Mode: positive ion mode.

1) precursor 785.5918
119.0856|5 "C9H11+";121.1017|4 "C9H13+";135.1165|7 "C10H15+";147.1177|8 "C11H15+";149.1329|11 "C11H17+";161.1323|4 "C12H17+";163.1482|5 "C12H19+";175.1479|5 "C13H19+";275.1998|7;357.2808|100 "C24H37O2+";358.2821|21;359.2856|5;375.2926|5 "C24H39O3+"
Which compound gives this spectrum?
Composition C48H81O8+; not identified further. Likely class: Steroids and steroid derivatives. (p = 1.00). Eluted at 273 s.

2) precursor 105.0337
77.0397|20 "C6H5+ loss of CO";88.0299|9;95.0505|11;105.0347|100 "precursor"
What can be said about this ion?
Composition C7H5O+; not identified further. (p = 0.91). Eluted at 94 s.

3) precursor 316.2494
85.0284|61 "C4H5O2+";105.0338|22 "C7H5O+";149.0604|100 "C9H9O2+";150.0648|7;257.1789|17;316.2497|84 "precursor"
Annotation?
Composition C17H34NO4+; not identified further. Likely class: Fatty Acyls. (p = 1.00). Eluted at 217 s.

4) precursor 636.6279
82.0656|4 "C5H8N+";250.2549|7 "C17H32N+";252.2725|6;264.2710|100 "C18H34N+";265.2723|14;282.2795|17 "C18H36NO+";283.2809|8;589.6122|4;600.6081|7 "C41H78NO+ loss of 2 H2O";618.6140|18;619.6174|10
What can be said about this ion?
Level 3: Cer 18:1;O2/23:0 | C41H81NO3 | [M+H]+. Eluted at 579 s.

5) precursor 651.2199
165.0917|26 "C10H13O2+";324.2539|6;335.2245|14;337.1073|100;337.2373|5;338.1068|21
What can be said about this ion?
Composition C36H36NaO10+; not identified further. (p = 0.98). Eluted at 272 s.

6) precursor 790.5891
85.1025|6 "C6H13+";87.0449|5 "C4H7O2+";89.0603|35 "C4H9O2+";99.1172|7 "C7H15+";113.1323|10 "C8H17+";117.0908|6 "C6H13O2+";133.0866|36 "C6H13O3+";177.1124|15 "C8H17O4+";221.1398|11 "C10H21O5+";265.1663|5 "C12H25O6+";309.1918|4 "C14H29O7+";315.2907|7 "C19H39O3+";353.2168|4 "C16H33O8+";591.3616|6 "C26H55O14+";773.5602|36;774.5612|13;775.5779|5;790.5915|100 "precursor"
Annotation?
Composition C39H84NO14+; not identified further. Likely class: Organooxygen compounds. (p = 0.92). Eluted at 354 s.

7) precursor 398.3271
85.0282|28 "C4H5O2+";86.0938|3;93.0708|3 "C7H9+";121.0368|2;152.0745|2;182.1856|2;192.0052|2;197.0636|3;249.2682|2;283.1866|3;305.1165|4;306.9875|3;337.1095|4;338.1142|2;339.2526|6;340.7757|2;355.2088|2;398.3288|100 "precursor"
Identity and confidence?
Composition C23H44NO4+; not identified further. Likely class: Fatty Acyls. (p = 0.96). Eluted at 299 s.

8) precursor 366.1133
85.0397|5;113.0351|6 "C4H5N2O2+";114.0379|41 "C5H8NS+";160.0438|100 "C6H10NO2S+";161.0465|7;162.0404|4 "C5H8NO5+";207.0778|6 "C10H11N2O3+"
What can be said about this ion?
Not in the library, but it fragments like Phenethicillin (CC(Oc1ccccc1)C(=O)NC1C(=O)N2C1SC(C)(C)C2C(=O)O) offset by +0.9952 = +N -CH. Likely C16H19N3O5S, observed as [M+H]+. Treat the relationship as a lead only. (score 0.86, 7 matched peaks). Eluted at 167 s.

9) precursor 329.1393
77.0384|7 "C6H5+";105.0330|35 "C7H5O+";119.0456|9;120.0496|7;120.0834|8;123.0827|6;149.0599|100 "C9H9O2+";155.0400|7;163.0804|21;163.1485|6;175.0270|8;186.9664|7;246.0160|8;269.1348|7;284.8981|7;285.0664|11;286.3143|7;309.0532|6
What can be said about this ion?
Composition C19H21O5+; not identified further. May be an in-source fragment. (p = 0.99). Eluted at 304 s.

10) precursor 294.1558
86.0971|14 "C5H12N+";100.0415|8;112.9883|10 "C4HO4+";120.0810|12 "C8H10N+";123.0800|13 "C8H11O+";128.1069|12 "C7H14NO+";135.0835|10;166.0873|11 "C9H12NO2+";178.9890|15;210.1096|12;212.1271|9;230.1398|16 "C11H20NO4+ loss of CH2O2 + H2O";233.0833|10;237.0565|8;258.1319|19;276.1440|100 "C12H22NO6+ loss of H2O";278.1562|12;294.1551|10 "precursor"
Best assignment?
Composition C12H24NO7+; not identified further. (p = 0.99). Eluted at 67 s.

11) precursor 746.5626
85.1014|16 "C6H13+";87.0446|7 "C4H7O2+";89.0601|45 "C4H9O2+";99.1180|13 "C7H15+";131.0728|8;133.0863|57 "C6H13O3+";161.1192|9;177.1142|30;221.1395|17 "C10H21O5+";265.1721|8;271.2646|13 "C17H35O2+";315.2898|13 "C19H39O3+";397.2433|7 "C18H37O9+";548.3300|6 "C23H50NO13+";729.5372|45 "C37H77O13+ loss of NH3";730.5398|16;731.5472|6;746.5653|100 "precursor"
What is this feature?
Ion C37H80NO13+, likely [M+NH4]+ of C37H76O13; structure open. Likely class: Organooxygen compounds. (p = 0.93). Eluted at 353 s.
Candidates for C37H76O13 [M+NH4]+, with the chance of each: CCCCCCCCCCCCCOCCOCCOCCOCCOCCOCCOCCOCCOCCOCCOCCOCCO: 34%; CC(C)CCCCCCCCCCOCCOCCOCCOCCOCCOCCOCCOCCOCCOCCOCCOCCO: 6%; other: 60%

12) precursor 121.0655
77.0385|5 "C6H5+ loss of C2H4O";84.9571|1;91.0556|7;93.0706|11 "C7H9+ loss of CO";94.0723|1;103.0545|17 "C8H7+ loss of H2O";105.0458|1;121.0653|100 "precursor"
Identity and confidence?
Composition C8H9O+; not identified further. (p = 1.00). Eluted at 32 s.

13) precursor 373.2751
91.0561|8;101.0636|7;105.0688|13;119.0878|7;135.0833|8;135.1180|6 "C10H15+";145.1050|9;147.1155|8;149.0600|17 "C9H9O2+";159.1149|22;185.1368|10;199.1514|7;213.1644|19 "C16H21+";241.1925|7;301.2068|8;313.2115|10;355.2630|100 "C24H35O2+ loss of H2O";356.2692|30
What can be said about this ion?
Composition C24H37O3+; not identified further. Likely class: Steroids and steroid derivatives. (p = 0.99). Eluted at 204 s.

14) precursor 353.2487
105.0709|29 "C8H9+";143.0870|71 "C11H11+";145.1001|51;157.1027|33 "C12H13+";167.0853|25 "C13H11+";171.1184|33 "C13H15+";181.1015|38 "C14H13+";183.1145|44;199.1482|45 "C15H19+";209.1333|26 "C16H17+";227.1432|39 "C16H19O+";228.1479|25;235.1445|27;245.1563|38;253.1643|26;271.1705|100 "C18H23O2+ loss of C6H10";335.2417|49;353.2473|81 "precursor"
What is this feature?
Composition C24H33O2+; not identified further. May be an in-source fragment. (p = 0.92). Eluted at 219 s.

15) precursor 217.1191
116.0709|100 "C5H10NO2+";117.0714|6;174.9921|6;188.0638|5;193.0014|11;199.1109|11;217.1190|25 "precursor"
Which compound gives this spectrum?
Ion C9H17N2O4+, likely [M+H]+ of C9H16N2O4; structure open. Likely class: Carboxylic acids and derivatives. (p = 0.93). Eluted at 31 s.
Candidates for C9H16N2O4 [M+H]+, with the chance of each: H-thr-pro-oh, CC(O)C(N)C(=O)N1CCCC1C(=O)O: 32%; other: 68%

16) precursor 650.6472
95.0854|13 "C7H11+";264.2705|100 "C18H34N+";265.2778|13;266.2829|20;282.2796|6 "C18H36NO+";284.2973|20 "C18H38NO+";285.2974|7;311.1799|6;337.1035|22;602.0438|6;630.6154|27;631.6182|7;631.6447|6;632.6379|28 "C42H82NO2+ loss of H2O";633.6370|22;647.4214|14;648.4390|16;650.6521|10 "precursor"
Which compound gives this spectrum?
Head-group and chain ions give ceramide: Cer 18:1;O2/24:0, C42H83NO3, [M+H]+. Eluted at 562 s.

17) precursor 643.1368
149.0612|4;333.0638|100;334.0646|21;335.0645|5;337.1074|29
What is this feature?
Composition C24H28N8NaO8S2+; not identified further. (p = 0.98). Eluted at 192 s.

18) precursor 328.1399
91.0539|13 "C7H7+";97.0294|9 "C5H5O2+";105.0332|9 "C7H5O+";117.0919|6 "C6H13O2+";120.0794|22;127.0402|10 "C6H7O3+";131.0695|8;132.0812|15 "C9H10N+";149.0608|23 "C9H9O2+";166.0876|27 "C9H12NO2+";198.0958|6;244.1072|7;245.1073|6;246.1132|9 "C14H16NO3+ loss of CH6O4";264.1254|16 "C14H18NO4+ loss of CH2O2 + H2O";292.1210|39;310.1286|100 "C15H20NO6+ loss of H2O";311.1265|17
Which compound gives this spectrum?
Ion C15H22NO7+, likely [M+H]+ of C15H21NO7; structure open. (p = 0.98). Eluted at 81 s.

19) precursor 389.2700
81.0704|7;95.0861|10 "C7H11+";157.1042|10;183.1173|8 "C14H15+";209.1349|8;227.1436|8 "C16H19O+";235.1495|8;245.1573|19;253.1612|9;271.1708|18 "C18H23O2+";317.2237|12;335.2388|60 "C24H31O+ loss of 3 H2O";336.2402|12;353.2490|100 "C24H33O2+ loss of 2 H2O";354.2516|18;371.2586|51 "C24H35O3+ loss of H2O";372.2632|15;389.2686|32 "precursor"
Annotation?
C24H40O6, seen as [M+H-2H2O]+. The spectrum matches 3alpha,6beta,7beta,12alpha-Tetrahydroxy-5beta-cholan-24-oic Acid, CC(CCC(=O)O)C1CCC2C3C(O)C(O)C4CC(O)CCC4(C)C3CC(O)C12C (MSI level 2). Stereochemistry is not determined. (Steroids and steroid derivatives). Eluted at 219 s.

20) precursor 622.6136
81.0707|5 "C6H9+";82.0663|6 "C5H8N+";117.0914|5 "C6H13O2+";232.9196|4;236.2395|7 "C16H30N+";252.2718|8;264.2701|100 "C18H34N+";265.2702|12;267.9422|5;282.2783|15;321.3166|6 "C22H41O+";586.5936|10 "C40H76NO+ loss of 2 H2O";604.6030|26 "C40H78NO2+ loss of H2O";605.6052|9;606.6177|4
Identity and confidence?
Lipid: Cer 18:1;O2/22:0 (C40H79NO3, [M+H]+). Eluted at 573 s.

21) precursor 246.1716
84.0795|7;85.0286|100 "C4H5O2+";86.0287|16;86.0974|98 "C5H12N+";113.0585|7;121.0698|10;144.1027|11 "C7H14NO2+";175.0774|9;184.0660|7;187.0995|53;188.1028|6;204.0677|10;213.9414|8;226.0836|8;230.1345|10;231.1464|13;234.0957|7;246.1725|73 "precursor"
Which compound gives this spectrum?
Composition C12H24NO4+; not identified further. (p = 0.96). Eluted at 162 s.

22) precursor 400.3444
85.0286|47 "C4H5O2+";86.0308|6;103.0416|3;105.0312|8;117.0926|3;129.0786|2;134.0928|3;163.0764|9 "C10H11O2+";183.0027|2;239.2391|7 "C16H31O+";244.0866|3;271.1539|3;334.2852|3;341.0499|3;341.2737|10;357.1604|3;384.2841|3;400.3435|100 "precursor"
Identity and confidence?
Composition C23H46NO4+; not identified further. Likely class: Fatty Acyls. (p = 0.99). Eluted at 322 s.

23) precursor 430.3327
79.0554|10 "C6H7+";101.0620|9;103.0504|9;109.1001|12;113.9463|10;119.0884|9;120.0811|100 "C8H10N+";121.0840|25;153.0165|12;163.0727|11;166.0863|85 "C9H12NO2+";177.0978|9;203.1655|9 "C11H23O3+";268.7587|12;341.8447|10;365.1978|9;383.3715|12;400.0689|12
Identity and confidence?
Composition C27H44NO3+; not identified further. (p = 1.00). Eluted at 437 s.

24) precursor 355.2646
81.0701|9 "C6H9+";93.0689|6;105.0700|10 "C8H9+";107.0856|14 "C8H11+";119.0853|16 "C9H11+";133.1014|8 "C10H13+";135.1173|7 "C10H15+";143.0858|6 "C11H11+";145.1017|12 "C11H13+";147.1185|8;157.1031|6;159.1171|7 "C12H15+";211.1484|6 "C16H19+";213.1661|12;247.1704|9 "C16H23O2+";261.1862|7 "C17H25O2+ loss of C7H10";353.1620|13;355.2656|100 "precursor"
What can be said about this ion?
Composition C24H35O2+; not identified further. Likely class: Steroids and steroid derivatives. May be an in-source fragment. (p = 1.00). Eluted at 236 s.

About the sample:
Species: Homo sapiens
Mass spectrometer: maXis
Sample metadata: clinical group: vaginal birth; extract: 90% EtOH; material: stool; treatment: antibiotic use within <1 week
Dataset: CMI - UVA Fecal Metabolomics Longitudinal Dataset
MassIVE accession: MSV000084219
